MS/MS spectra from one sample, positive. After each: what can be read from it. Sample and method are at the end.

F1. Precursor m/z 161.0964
top (above 50% of base peak): 161.096 [C11H13O+ (precursor)]
high (15-50%): 105.070 [C8H9+ loss of C3H4O],133.101 [C10H13+ loss of CO]
mid (4-15%): 111.969,119.086 [C9H11+ loss of C2H2O],146.073 [C10H10O+•]
low (below 4%): 63.919,91.054 [C7H7+ loss of C4H6O],93.070 [C7H9+ loss of C4H4O]
Result: The ion is C11H13O+. Confidence 1.00. Eluted at 5.1 min.

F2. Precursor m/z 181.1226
top (above 50% of base peak): 181.122 [C11H17O2+ (precursor)]
high (15-50%): 95.086 [C7H11+ loss of C4H6O2],111.081 [C7H11O+ loss of C4H6O],116.972,123.042,135.117 [C10H15+ loss of CH2O2],153.128 [C10H17O+ loss of CO]
mid (4-15%): 56.965,81.070 [C6H9+],93.070 [C7H9+ loss of C4H8O2],107.085 [C8H11+ loss of C3H6O2],109.101 [C8H13+ loss of C3H4O2],121.101 [C9H13+ loss of C2H4O2],123.080 [C8H11O+ loss of C3H6O],139.988,140.068
low (below 4%): 57.050,57.070 [C4H9+],85.028 [C4H5O2+ loss of C7H12],119.913
Result: The ion is C11H17O2+. Confidence 0.99. Eluted at 5.3 min.

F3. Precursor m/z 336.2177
top (above 50% of base peak): 136.052,136.076 [C8H10NO+],165.055 [C9H9O3+],182.081 [C9H12NO3+]
high (15-50%): 124.112
mid (4-15%): 61.933,69.047,81.070 [C6H9+],95.086 [C7H11+],99.069,123.117,147.045 [C9H7O2+],162.068,169.960,174.932,184.178,336.223
Result: C19H29NO4, [M+H]+: C10:0 N-Acyl Tyrosine or an isomer (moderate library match). CCCCCCCCCC(=O)NC(Cc1ccc(O)cc1)C(=O)O. Eluted at 5.3 min.

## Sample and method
Organism: Pseudomonas psychrophila
MS platform: Q Exactive
Study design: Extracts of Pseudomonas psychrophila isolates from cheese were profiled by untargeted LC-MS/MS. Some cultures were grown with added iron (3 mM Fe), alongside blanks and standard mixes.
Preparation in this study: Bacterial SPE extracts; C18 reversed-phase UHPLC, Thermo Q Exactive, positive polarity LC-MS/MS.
Sample: method: C18 RP, positive, Q Exactive
Dataset: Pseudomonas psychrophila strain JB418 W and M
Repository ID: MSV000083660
